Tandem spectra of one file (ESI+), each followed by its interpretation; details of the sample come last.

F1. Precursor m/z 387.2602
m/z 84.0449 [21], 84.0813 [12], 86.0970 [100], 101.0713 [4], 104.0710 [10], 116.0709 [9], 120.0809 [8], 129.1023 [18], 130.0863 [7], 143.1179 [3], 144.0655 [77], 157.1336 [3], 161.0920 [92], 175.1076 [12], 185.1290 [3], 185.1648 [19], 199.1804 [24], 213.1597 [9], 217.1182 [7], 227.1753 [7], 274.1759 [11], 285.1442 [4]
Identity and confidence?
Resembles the [M+H]+ spectrum of isoleucylisoleucyllysine (CCC(C)C(N)C(=O)NC(C(=O)NC(CCCCN)C(=O)O)C(C)CC, m/z 373.2809); the precursor differs by +O -H2. 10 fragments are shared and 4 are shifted. Ion C18H35N4O5+, neutral C18H34N4O5. Suggests CH2 oxidized to a carbonyl. Treat the relationship as a lead only. Elutes at 3.3 min.
Peak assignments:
- 274.1759 C12H24N3O4+
- 227.1753 C12H23N2O2+
- 213.1597 C11H21N2O2+
- 199.1804 C11H23N2O+
- 161.0920 C6H13N2O3+
- 144.0655 C6H10NO3+
- 130.0863 C6H12NO2+
- 129.1023 C6H13N2O+
- 120.0809 C8H10N+
- 116.0709 C5H10NO2+
- 86.0970 C5H12N+
- 84.0813 C5H10N+
- 84.0449 C4H6NO+

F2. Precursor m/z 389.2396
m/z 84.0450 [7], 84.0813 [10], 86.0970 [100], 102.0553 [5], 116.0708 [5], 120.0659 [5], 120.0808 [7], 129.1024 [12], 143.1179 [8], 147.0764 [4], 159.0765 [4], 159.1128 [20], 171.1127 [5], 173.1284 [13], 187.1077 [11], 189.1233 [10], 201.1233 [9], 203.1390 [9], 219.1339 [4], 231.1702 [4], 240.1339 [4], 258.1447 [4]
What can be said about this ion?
C17H33N4O6+; most likely C17H32N4O6 as [M+H]+. No structure assigned. Elutes at 3.3 min.
Peak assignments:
- 203.1390 C9H19N2O3+
- 201.1233 C9H17N2O3+
- 189.1233 C8H17N2O3+
- 187.1077 C8H15N2O3+
- 173.1284 C8H17N2O2+
- 171.1127 C8H15N2O2+
- 159.1128 C7H15N2O2+
- 159.0765 C6H11N2O3+
- 143.1179 C7H15N2O+
- 129.1024 C6H13N2O+
- 120.0808 C8H10N+
- 120.0659 C4H10NO3+
- 116.0708 C5H10NO2+
- 102.0553 C4H8NO2+
- 86.0970 C5H12N+
- 84.0813 C5H10N+
- 84.0450 C4H6NO+

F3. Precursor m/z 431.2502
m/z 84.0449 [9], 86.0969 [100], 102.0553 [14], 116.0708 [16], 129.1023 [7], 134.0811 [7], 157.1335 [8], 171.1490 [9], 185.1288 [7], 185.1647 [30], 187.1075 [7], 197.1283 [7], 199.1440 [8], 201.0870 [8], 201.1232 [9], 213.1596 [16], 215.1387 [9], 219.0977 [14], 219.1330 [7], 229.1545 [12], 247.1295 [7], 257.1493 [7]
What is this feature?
C19H35N4O7+; most likely C19H34N4O7 as [M+H]+. No structure assigned. Elutes at 3.3 min.
Peak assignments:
- 257.1493 C12H21N2O4+
- 247.1295 C10H19N2O5+
- 229.1545 C11H21N2O3+
- 219.0977 C8H15N2O5+
- 215.1387 C10H19N2O3+
- 213.1596 C11H21N2O2+
- 201.1232 C9H17N2O3+
- 201.0870 C8H13N2O4+
- 199.1440 C10H19N2O2+
- 197.1283 C10H17N2O2+
- 187.1075 C8H15N2O3+
- 185.1647 C10H21N2O+
- 185.1288 C9H17N2O2+
- 171.1490 C9H19N2O+
- 157.1335 C8H17N2O+
- 134.0811 C5H12NO3+
- 129.1023 C6H13N2O+
- 116.0708 C5H10NO2+
- 102.0553 C4H8NO2+
- 86.0969 C5H12N+
- 84.0449 C4H6NO+

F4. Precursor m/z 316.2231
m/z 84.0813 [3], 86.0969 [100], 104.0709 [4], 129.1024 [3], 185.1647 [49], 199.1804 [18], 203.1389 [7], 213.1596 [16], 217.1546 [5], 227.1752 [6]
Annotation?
C15H30N3O4+; most likely C15H29N3O4 as [M+H]+. No structure assigned. Elutes at 3.3 min.
Peak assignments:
- 227.1752 C12H23N2O2+ (C3H7NO2 lost)
- 217.1546 C10H21N2O3+ (C5H9NO lost)
- 213.1596 C11H21N2O2+
- 203.1389 C9H19N2O3+
- 199.1804 C11H23N2O+
- 185.1647 C10H21N2O+
- 86.0969 C5H12N+

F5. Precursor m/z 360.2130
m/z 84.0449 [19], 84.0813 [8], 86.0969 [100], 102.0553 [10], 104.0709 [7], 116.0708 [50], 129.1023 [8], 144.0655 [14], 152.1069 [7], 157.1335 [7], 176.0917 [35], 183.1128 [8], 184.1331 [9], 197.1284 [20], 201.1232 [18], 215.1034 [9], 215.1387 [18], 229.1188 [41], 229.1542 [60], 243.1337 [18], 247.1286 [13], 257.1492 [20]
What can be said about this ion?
C16H30N3O6+; most likely C16H29N3O6 as [M+H]+. No structure assigned. Elutes at 3.3 min.
Peak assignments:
- 257.1492 C12H21N2O4+
- 247.1286 C10H19N2O5+
- 243.1337 C11H19N2O4+
- 229.1542 C11H21N2O3+
- 229.1188 C10H17N2O4+
- 215.1387 C10H19N2O3+
- 215.1034 C9H15N2O4+
- 201.1232 C9H17N2O3+
- 197.1284 C10H17N2O2+
- 184.1331 C10H18NO2+
- 183.1128 C9H15N2O2+
- 176.0917 C7H14NO4+
- 157.1335 C8H17N2O+
- 152.1069 C9H14NO+
- 144.0655 C6H10NO3+
- 129.1023 C6H13N2O+
- 116.0708 C5H10NO2+
- 104.0709 C4H10NO2+
- 102.0553 C4H8NO2+
- 86.0969 C5H12N+
- 84.0813 C5H10N+
- 84.0449 C4H6NO+

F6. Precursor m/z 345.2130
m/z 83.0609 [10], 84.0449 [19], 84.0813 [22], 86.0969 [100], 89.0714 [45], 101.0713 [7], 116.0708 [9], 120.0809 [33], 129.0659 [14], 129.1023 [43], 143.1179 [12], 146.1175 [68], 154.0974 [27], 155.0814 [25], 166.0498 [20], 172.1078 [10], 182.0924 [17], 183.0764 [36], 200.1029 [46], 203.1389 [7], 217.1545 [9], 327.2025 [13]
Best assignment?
C15H29N4O5+; most likely C15H28N4O5 as [M+H]+. No structure assigned. Likely class: Polypeptides. Elutes at 3.4 min.
Peak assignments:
- 327.2025 C15H27N4O4+ (H2O lost)
- 217.1545 C10H21N2O3+
- 203.1389 C9H19N2O3+
- 200.1029 C8H14N3O3+
- 183.0764 C8H11N2O3+
- 182.0924 C8H12N3O2+
- 172.1078 C7H14N3O2+
- 166.0498 C8H8NO3+
- 155.0814 C7H11N2O2+
- 154.0974 C7H12N3O+
- 146.1175 C7H16NO2+
- 143.1179 C7H15N2O+
- 129.1023 C6H13N2O+
- 129.0659 C5H9N2O2+
- 120.0809 C8H10N+
- 116.0708 C5H10NO2+
- 101.0713 C4H9N2O+
- 89.0714 C3H9N2O+
- 86.0969 C5H12N+
- 84.0813 C5H10N+
- 84.0449 C4H6NO+
- 83.0609 C4H7N2+

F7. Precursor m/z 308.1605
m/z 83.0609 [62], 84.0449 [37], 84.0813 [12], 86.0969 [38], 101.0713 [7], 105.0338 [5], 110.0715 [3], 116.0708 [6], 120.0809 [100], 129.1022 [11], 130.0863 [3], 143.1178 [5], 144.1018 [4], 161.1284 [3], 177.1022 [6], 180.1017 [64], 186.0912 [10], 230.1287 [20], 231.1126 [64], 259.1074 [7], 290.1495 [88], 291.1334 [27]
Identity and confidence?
C15H22N3O4+; most likely C15H21N3O4 as [M+H]+. No structure assigned. Elutes at 3.4 min.
Ranked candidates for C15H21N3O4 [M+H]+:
- COC(=O)C(Cc1ccccc1)NC(=O)C(N)CCC(N)=O (in silico): 21%
- not listed: 79%
Peak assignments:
- 291.1334 C15H19N2O4+ (NH3 lost)
- 290.1495 C15H20N3O3+ (H2O lost)
- 259.1074 C14H15N2O3+ (CH7NO lost)
- 231.1126 C13H15N2O2+ (C2H7NO2 lost)
- 230.1287 C13H16N3O+ (C2H6O3 lost)
- 186.0912 C12H12NO+
- 180.1017 C10H14NO2+
- 177.1022 C10H13N2O+
- 143.1178 C7H15N2O+
- 129.1022 C6H13N2O+
- 120.0809 C8H10N+
- 116.0708 C5H10NO2+
- 105.0338 C7H5O+
- 101.0713 C4H9N2O+
- 86.0969 C5H12N+
- 84.0813 C5H10N+
- 84.0449 C4H6NO+
- 83.0609 C4H7N2+

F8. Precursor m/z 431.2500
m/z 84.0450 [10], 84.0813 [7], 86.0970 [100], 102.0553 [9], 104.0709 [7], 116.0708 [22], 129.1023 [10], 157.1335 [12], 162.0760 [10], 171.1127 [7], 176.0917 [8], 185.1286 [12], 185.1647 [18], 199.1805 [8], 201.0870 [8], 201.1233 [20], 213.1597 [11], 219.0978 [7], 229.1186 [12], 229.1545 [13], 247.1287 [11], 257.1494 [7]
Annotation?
C19H35N4O7+; most likely C19H34N4O7 as [M+H]+. No structure assigned. Elutes at 3.4 min.
Peak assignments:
- 257.1494 C12H21N2O4+
- 247.1287 C10H19N2O5+
- 229.1545 C11H21N2O3+
- 229.1186 C10H17N2O4+
- 219.0978 C8H15N2O5+
- 213.1597 C11H21N2O2+
- 201.1233 C9H17N2O3+
- 201.0870 C8H13N2O4+
- 199.1805 C11H23N2O+
- 185.1647 C10H21N2O+
- 185.1286 C9H17N2O2+
- 176.0917 C7H14NO4+
- 171.1127 C8H15N2O2+
- 162.0760 C6H12NO4+
- 157.1335 C8H17N2O+
- 129.1023 C6H13N2O+
- 116.0708 C5H10NO2+
- 104.0709 C4H10NO2+
- 102.0553 C4H8NO2+
- 86.0970 C5H12N+
- 84.0813 C5H10N+
- 84.0450 C4H6NO+

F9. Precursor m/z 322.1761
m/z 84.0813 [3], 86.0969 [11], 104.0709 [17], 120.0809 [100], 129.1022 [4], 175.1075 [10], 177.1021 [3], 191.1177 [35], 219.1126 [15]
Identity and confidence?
C16H24N3O4+; most likely C16H23N3O4 as [M+H]+. No structure assigned. Elutes at 3.4 min.
Peak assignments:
- 219.1126 C12H15N2O2+
- 191.1177 C11H15N2O+
- 175.1075 C7H15N2O3+
- 129.1022 C6H13N2O+
- 120.0809 C8H10N+
- 104.0709 C4H10NO2+
- 86.0969 C5H12N+

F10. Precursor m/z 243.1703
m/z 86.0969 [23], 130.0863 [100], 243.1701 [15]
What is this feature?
C12H23N2O3+; most likely C12H22N2O3 as [M+H]+. No structure assigned. Likely class: Carboxylic acids and derivatives. Elutes at 3.4 min.
Peak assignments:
- 243.1701 precursor
- 130.0863 C6H12NO2+
- 86.0969 C5H12N+

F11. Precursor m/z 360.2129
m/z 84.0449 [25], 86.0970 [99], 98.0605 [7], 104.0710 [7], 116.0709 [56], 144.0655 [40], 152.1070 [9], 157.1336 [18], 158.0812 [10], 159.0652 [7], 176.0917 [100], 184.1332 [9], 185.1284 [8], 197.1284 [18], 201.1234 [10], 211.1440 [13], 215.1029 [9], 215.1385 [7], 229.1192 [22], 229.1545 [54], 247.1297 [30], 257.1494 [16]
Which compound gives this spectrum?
C16H30N3O6+; most likely C16H29N3O6 as [M+H]+. No structure assigned. Elutes at 3.4 min.
Peak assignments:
- 257.1494 C12H21N2O4+
- 247.1297 C10H19N2O5+
- 229.1545 C11H21N2O3+
- 229.1192 C10H17N2O4+
- 215.1385 C10H19N2O3+
- 215.1029 C9H15N2O4+
- 211.1440 C11H19N2O2+
- 201.1234 C9H17N2O3+
- 197.1284 C10H17N2O2+
- 185.1284 C9H17N2O2+
- 184.1332 C10H18NO2+
- 176.0917 C7H14NO4+
- 159.0652 C7H11O4+
- 158.0812 C7H12NO3+
- 157.1336 C8H17N2O+
- 152.1070 C9H14NO+
- 144.0655 C6H10NO3+
- 116.0709 C5H10NO2+
- 104.0710 C4H10NO2+
- 98.0605 C5H8NO+
- 86.0970 C5H12N+
- 84.0449 C4H6NO+

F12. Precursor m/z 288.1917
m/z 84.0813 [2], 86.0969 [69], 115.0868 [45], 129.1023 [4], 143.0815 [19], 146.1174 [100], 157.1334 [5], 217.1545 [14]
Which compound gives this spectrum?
C13H26N3O4+; most likely C13H25N3O4 as [M+H]+. No structure assigned. Elutes at 3.5 min.
Ranked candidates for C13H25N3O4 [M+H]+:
- COC(=O)C(CC(C)C)NC(=O)C(C)NC(=O)C(C)N (in silico): 12%
- CCC(C)C(NC(=O)C(C)NC(=O)C(C)N)C(=O)OC (in silico): 4%
- not listed: 84%
Peak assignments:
- 217.1545 C10H21N2O3+ (C3H5NO lost)
- 157.1334 C8H17N2O+
- 146.1174 C7H16NO2+
- 143.0815 C6H11N2O2+
- 129.1023 C6H13N2O+
- 115.0868 C5H11N2O+
- 86.0969 C5H12N+

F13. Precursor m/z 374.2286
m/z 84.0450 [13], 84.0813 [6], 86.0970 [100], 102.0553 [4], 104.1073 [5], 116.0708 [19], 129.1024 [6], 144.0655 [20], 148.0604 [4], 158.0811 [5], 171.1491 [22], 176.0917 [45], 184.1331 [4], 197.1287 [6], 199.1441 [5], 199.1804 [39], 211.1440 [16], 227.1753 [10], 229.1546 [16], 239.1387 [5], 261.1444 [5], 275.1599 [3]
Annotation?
C17H32N3O6+; most likely C17H31N3O6 as [M+H]+. No structure assigned. Elutes at 3.5 min.
Peak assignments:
- 261.1444 C11H21N2O5+
- 239.1387 C12H19N2O3+
- 229.1546 C11H21N2O3+
- 227.1753 C12H23N2O2+
- 211.1440 C11H19N2O2+
- 199.1804 C11H23N2O+
- 199.1441 C10H19N2O2+
- 197.1287 C10H17N2O2+
- 184.1331 C10H18NO2+
- 176.0917 C7H14NO4+
- 171.1491 C9H19N2O+
- 158.0811 C7H12NO3+
- 148.0604 C5H10NO4+
- 144.0655 C6H10NO3+
- 129.1024 C6H13N2O+
- 116.0708 C5H10NO2+
- 104.1073 C5H14NO+
- 102.0553 C4H8NO2+
- 86.0970 C5H12N+
- 84.0813 C5H10N+
- 84.0450 C4H6NO+

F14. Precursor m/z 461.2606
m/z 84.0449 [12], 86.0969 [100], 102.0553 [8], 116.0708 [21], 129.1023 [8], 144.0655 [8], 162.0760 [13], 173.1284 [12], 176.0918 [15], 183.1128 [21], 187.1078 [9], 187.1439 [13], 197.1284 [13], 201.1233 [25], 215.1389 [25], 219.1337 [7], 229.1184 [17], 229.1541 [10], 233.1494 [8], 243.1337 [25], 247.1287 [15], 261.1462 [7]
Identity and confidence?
C20H37N4O8+; most likely C20H36N4O8 as [M+H]+. No structure assigned. Elutes at 3.5 min.
Peak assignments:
- 247.1287 C10H19N2O5+
- 243.1337 C11H19N2O4+
- 233.1494 C10H21N2O4+
- 229.1541 C11H21N2O3+
- 229.1184 C10H17N2O4+
- 219.1337 C9H19N2O4+
- 215.1389 C10H19N2O3+
- 201.1233 C9H17N2O3+
- 197.1284 C10H17N2O2+
- 187.1439 C9H19N2O2+
- 187.1078 C8H15N2O3+
- 183.1128 C9H15N2O2+
- 176.0918 C7H14NO4+
- 173.1284 C8H17N2O2+
- 162.0760 C6H12NO4+
- 144.0655 C6H10NO3+
- 129.1023 C6H13N2O+
- 116.0708 C5H10NO2+
- 102.0553 C4H8NO2+
- 86.0969 C5H12N+
- 84.0449 C4H6NO+

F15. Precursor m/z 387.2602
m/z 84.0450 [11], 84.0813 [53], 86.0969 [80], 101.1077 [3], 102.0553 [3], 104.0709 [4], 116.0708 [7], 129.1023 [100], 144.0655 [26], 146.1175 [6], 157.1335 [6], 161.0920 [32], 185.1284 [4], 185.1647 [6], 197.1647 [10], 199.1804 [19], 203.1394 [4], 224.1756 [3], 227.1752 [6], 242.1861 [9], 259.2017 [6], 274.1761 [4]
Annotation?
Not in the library, but it fragments like isoleucylisoleucyllysine (CCC(C)C(N)C(=O)NC(C(=O)NC(CCCCN)C(=O)O)C(C)CC) offset by +13.9793 = +O -H2. (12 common, 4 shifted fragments) Ion C18H35N4O5+, neutral C18H34N4O5. Reads as CH2 oxidized to a carbonyl. The formula is firmer than the structure. Elutes at 3.5 min.
Peak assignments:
- 274.1761 C12H24N3O4+
- 242.1861 C12H24N3O2+
- 227.1752 C12H23N2O2+
- 199.1804 C11H23N2O+
- 161.0920 C6H13N2O3+
- 144.0655 C6H10NO3+
- 129.1023 C6H13N2O+
- 116.0708 C5H10NO2+
- 102.0553 C4H8NO2+
- 101.1077 C5H13N2+
- 86.0969 C5H12N+
- 84.0813 C5H10N+
- 84.0450 C4H6NO+

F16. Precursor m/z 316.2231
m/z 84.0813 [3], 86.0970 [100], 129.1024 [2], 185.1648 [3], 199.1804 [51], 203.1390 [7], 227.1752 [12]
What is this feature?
C15H30N3O4+; most likely C15H29N3O4 as [M+H]+. No structure assigned. Elutes at 3.5 min.
Ranked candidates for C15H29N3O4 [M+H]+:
- Ile-Ile-Ala, CCC(C)C(N)C(=O)NC(C(=O)NC(C)C(=O)O)C(C)CC: 9%
- Leu-Leu-Ala, CC(C)CC(N)C(=O)NC(CC(C)C)C(=O)NC(C)C(=O)O: 6%
- Ile-Leu-Ala, CCC(C)C(N)C(=O)NC(CC(C)C)C(=O)NC(C)C(=O)O: 6%
- Leu-Ile-Ala, CCC(C)C(NC(=O)C(N)CC(C)C)C(=O)NC(C)C(=O)O: 5%
- not listed: 74%
Peak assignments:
- 227.1752 C12H23N2O2+ (C3H7NO2 lost)
- 203.1390 C9H19N2O3+
- 199.1804 C11H23N2O+
- 86.0970 C5H12N+

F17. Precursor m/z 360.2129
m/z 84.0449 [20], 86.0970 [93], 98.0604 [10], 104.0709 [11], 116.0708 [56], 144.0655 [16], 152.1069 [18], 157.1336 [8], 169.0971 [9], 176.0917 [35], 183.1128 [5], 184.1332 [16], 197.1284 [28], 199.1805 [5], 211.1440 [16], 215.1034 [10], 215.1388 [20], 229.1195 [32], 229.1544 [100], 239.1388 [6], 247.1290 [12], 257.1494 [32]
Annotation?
C16H30N3O6+; most likely C16H29N3O6 as [M+H]+. No structure assigned. Elutes at 3.5 min.
Peak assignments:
- 257.1494 C12H21N2O4+
- 247.1290 C10H19N2O5+
- 239.1388 C12H19N2O3+
- 229.1544 C11H21N2O3+
- 229.1195 C10H17N2O4+
- 215.1388 C10H19N2O3+
- 215.1034 C9H15N2O4+
- 211.1440 C11H19N2O2+
- 199.1805 C11H23N2O+
- 197.1284 C10H17N2O2+
- 184.1332 C10H18NO2+
- 183.1128 C9H15N2O2+
- 176.0917 C7H14NO4+
- 169.0971 C8H13N2O2+
- 157.1336 C8H17N2O+
- 152.1069 C9H14NO+
- 144.0655 C6H10NO3+
- 116.0708 C5H10NO2+
- 104.0709 C4H10NO2+
- 98.0604 C5H8NO+
- 86.0970 C5H12N+
- 84.0449 C4H6NO+

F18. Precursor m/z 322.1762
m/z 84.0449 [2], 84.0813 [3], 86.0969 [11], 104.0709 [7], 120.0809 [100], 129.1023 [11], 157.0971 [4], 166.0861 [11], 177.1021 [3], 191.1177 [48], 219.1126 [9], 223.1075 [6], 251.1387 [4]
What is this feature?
C16H24N3O4+; most likely C16H23N3O4 as [M+H]+. No structure assigned. Elutes at 3.5 min.
Peak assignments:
- 251.1387 C13H19N2O3+ (C3H5NO lost)
- 223.1075 C11H15N2O3+ (C5H9NO lost)
- 219.1126 C12H15N2O2+
- 191.1177 C11H15N2O+
- 166.0861 C9H12NO2+
- 157.0971 C7H13N2O2+
- 129.1023 C6H13N2O+
- 120.0809 C8H10N+
- 104.0709 C4H10NO2+
- 86.0969 C5H12N+

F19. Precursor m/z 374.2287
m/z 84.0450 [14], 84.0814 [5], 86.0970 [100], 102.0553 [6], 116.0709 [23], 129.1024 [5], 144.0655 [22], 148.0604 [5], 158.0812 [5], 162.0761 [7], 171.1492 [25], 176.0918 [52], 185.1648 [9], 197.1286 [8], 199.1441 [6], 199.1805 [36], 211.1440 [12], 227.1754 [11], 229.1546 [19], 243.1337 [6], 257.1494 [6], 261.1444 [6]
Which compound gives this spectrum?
C17H32N3O6+; most likely C17H31N3O6 as [M+H]+. No structure assigned. Elutes at 3.6 min.
Peak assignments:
- 261.1444 C11H21N2O5+
- 257.1494 C12H21N2O4+
- 243.1337 C11H19N2O4+
- 229.1546 C11H21N2O3+
- 227.1754 C12H23N2O2+
- 211.1440 C11H19N2O2+
- 199.1805 C11H23N2O+
- 199.1441 C10H19N2O2+
- 197.1286 C10H17N2O2+
- 185.1648 C10H21N2O+
- 176.0918 C7H14NO4+
- 171.1492 C9H19N2O+
- 162.0761 C6H12NO4+
- 158.0812 C7H12NO3+
- 148.0604 C5H10NO4+
- 144.0655 C6H10NO3+
- 129.1024 C6H13N2O+
- 116.0709 C5H10NO2+
- 102.0553 C4H8NO2+
- 86.0970 C5H12N+
- 84.0814 C5H10N+
- 84.0450 C4H6NO+

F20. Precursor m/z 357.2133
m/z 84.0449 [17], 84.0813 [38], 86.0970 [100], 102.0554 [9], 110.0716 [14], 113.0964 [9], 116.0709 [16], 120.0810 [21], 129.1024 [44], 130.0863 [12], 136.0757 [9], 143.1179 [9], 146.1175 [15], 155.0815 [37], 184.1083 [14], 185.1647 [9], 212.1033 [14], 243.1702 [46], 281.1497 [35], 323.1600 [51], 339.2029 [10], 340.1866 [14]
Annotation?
C16H29N4O5+; most likely C16H28N4O5 as [M+H]+. No structure assigned. Elutes at 3.6 min.
Peak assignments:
- 340.1866 C16H26N3O5+ (NH3 lost)
- 339.2029 C16H27N4O4+ (H2O lost)
- 281.1497 C14H21N2O4+ (C2H8N2O lost)
- 243.1702 C12H23N2O3+
- 212.1033 C9H14N3O3+
- 185.1647 C10H21N2O+
- 184.1083 C8H14N3O2+
- 155.0815 C7H11N2O2+
- 146.1175 C7H16NO2+
- 143.1179 C7H15N2O+
- 136.0757 C8H10NO+
- 130.0863 C6H12NO2+
- 129.1024 C6H13N2O+
- 120.0810 C8H10N+
- 116.0709 C5H10NO2+
- 113.0964 C7H13O+
- 110.0716 C5H8N3+
- 102.0554 C4H8NO2+
- 86.0970 C5H12N+
- 84.0813 C5H10N+
- 84.0449 C4H6NO+

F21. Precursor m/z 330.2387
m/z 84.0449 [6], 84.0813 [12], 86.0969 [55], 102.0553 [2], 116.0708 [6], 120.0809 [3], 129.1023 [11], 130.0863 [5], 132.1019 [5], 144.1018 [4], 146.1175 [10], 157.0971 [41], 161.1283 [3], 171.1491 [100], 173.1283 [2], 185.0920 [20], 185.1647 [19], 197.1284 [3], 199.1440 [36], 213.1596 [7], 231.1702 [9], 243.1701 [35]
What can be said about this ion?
C16H32N3O4+; most likely C16H31N3O4 as [M+H]+. No structure assigned. Elutes at 3.6 min.
Peak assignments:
- 243.1701 C12H23N2O3+ (C4H9NO lost)
- 231.1702 C11H23N2O3+ (C5H9NO lost)
- 213.1596 C11H21N2O2+
- 199.1440 C10H19N2O2+
- 185.1647 C10H21N2O+
- 185.0920 C8H13N2O3+
- 171.1491 C9H19N2O+
- 157.0971 C7H13N2O2+
- 146.1175 C7H16NO2+
- 132.1019 C6H14NO2+
- 130.0863 C6H12NO2+
- 129.1023 C6H13N2O+
- 116.0708 C5H10NO2+
- 86.0969 C5H12N+
- 84.0813 C5H10N+
- 84.0449 C4H6NO+

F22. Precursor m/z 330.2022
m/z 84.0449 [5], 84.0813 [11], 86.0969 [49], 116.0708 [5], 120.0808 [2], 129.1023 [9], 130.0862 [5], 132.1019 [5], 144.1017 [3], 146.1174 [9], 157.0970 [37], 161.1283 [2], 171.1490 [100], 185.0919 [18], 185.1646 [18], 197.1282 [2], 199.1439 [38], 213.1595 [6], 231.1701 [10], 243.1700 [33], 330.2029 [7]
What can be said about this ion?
C15H28N3O5+; most likely C15H27N3O5 as [M+H]+. No structure assigned. Elutes at 3.6 min.
Peak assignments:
- 330.2029 precursor
- 243.1700 C12H23N2O3+ (C3H5NO2 lost)
- 231.1701 C11H23N2O3+ (C4H5NO2 lost)
- 213.1595 C11H21N2O2+
- 199.1439 C10H19N2O2+
- 185.1646 C10H21N2O+
- 185.0919 C8H13N2O3+
- 171.1490 C9H19N2O+
- 157.0970 C7H13N2O2+
- 146.1174 C7H16NO2+
- 132.1019 C6H14NO2+
- 130.0862 C6H12NO2+
- 129.1023 C6H13N2O+
- 116.0708 C5H10NO2+
- 86.0969 C5H12N+
- 84.0813 C5H10N+
- 84.0449 C4H6NO+

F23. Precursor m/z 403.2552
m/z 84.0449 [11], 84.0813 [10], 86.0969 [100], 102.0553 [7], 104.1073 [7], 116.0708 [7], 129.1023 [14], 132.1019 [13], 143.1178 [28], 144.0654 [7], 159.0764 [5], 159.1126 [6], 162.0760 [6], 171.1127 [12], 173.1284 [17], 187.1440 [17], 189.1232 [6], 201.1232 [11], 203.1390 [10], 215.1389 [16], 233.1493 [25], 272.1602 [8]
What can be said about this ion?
C18H35N4O6+; most likely C18H34N4O6 as [M+H]+. No structure assigned. Elutes at 3.6 min.
Peak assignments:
- 272.1602 C12H22N3O4+
- 233.1493 C10H21N2O4+
- 215.1389 C10H19N2O3+
- 203.1390 C9H19N2O3+
- 201.1232 C9H17N2O3+
- 189.1232 C8H17N2O3+
- 187.1440 C9H19N2O2+
- 173.1284 C8H17N2O2+
- 171.1127 C8H15N2O2+
- 162.0760 C6H12NO4+
- 159.1126 C7H15N2O2+
- 159.0764 C6H11N2O3+
- 144.0654 C6H10NO3+
- 143.1178 C7H15N2O+
- 132.1019 C6H14NO2+
- 129.1023 C6H13N2O+
- 116.0708 C5H10NO2+
- 104.1073 C5H14NO+
- 102.0553 C4H8NO2+
- 86.0969 C5H12N+
- 84.0813 C5H10N+
- 84.0449 C4H6NO+

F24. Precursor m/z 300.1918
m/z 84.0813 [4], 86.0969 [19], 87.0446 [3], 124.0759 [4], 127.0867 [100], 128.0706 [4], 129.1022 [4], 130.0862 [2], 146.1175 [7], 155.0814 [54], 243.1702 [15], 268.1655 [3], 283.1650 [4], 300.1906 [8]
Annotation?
C14H26N3O4+; most likely C14H25N3O4 as [M+H]+. No structure assigned. Elutes at 3.6 min.
Peak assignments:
- 300.1906 precursor
- 283.1650 C14H23N2O4+ (NH3 lost)
- 243.1702 C12H23N2O3+ (C2H3NO lost)
- 155.0814 C7H11N2O2+
- 146.1175 C7H16NO2+
- 129.1022 C6H13N2O+
- 128.0706 C6H10NO2+
- 127.0867 C6H11N2O+
- 86.0969 C5H12N+
- 84.0813 C5H10N+

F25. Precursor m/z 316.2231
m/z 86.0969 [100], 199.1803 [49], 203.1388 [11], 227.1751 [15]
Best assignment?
C15H30N3O4+; most likely C15H29N3O4 as [M+H]+. No structure assigned. Likely class: Polypeptides. Elutes at 3.6 min.
Ranked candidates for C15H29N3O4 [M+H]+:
- Ile-Ile-Ala, CCC(C)C(N)C(=O)NC(C(=O)NC(C)C(=O)O)C(C)CC: 9%
- Leu-Leu-Ala, CC(C)CC(N)C(=O)NC(CC(C)C)C(=O)NC(C)C(=O)O: 6%
- Ile-Leu-Ala, CCC(C)C(N)C(=O)NC(CC(C)C)C(=O)NC(C)C(=O)O: 6%
- Leu-Ile-Ala, CCC(C)C(NC(=O)C(N)CC(C)C)C(=O)NC(C)C(=O)O: 5%
- not listed: 74%
Peak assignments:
- 227.1751 C12H23N2O2+ (C3H7NO2 lost)
- 203.1388 C9H19N2O3+
- 199.1803 C11H23N2O+
- 86.0969 C5H12N+

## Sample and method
Source given for the study: environmental samples
Acquired on: Q Exactive
Material: seawater dissolved organic matter
Extract: PPL solid-phase extraction
Method: positive mode
Title: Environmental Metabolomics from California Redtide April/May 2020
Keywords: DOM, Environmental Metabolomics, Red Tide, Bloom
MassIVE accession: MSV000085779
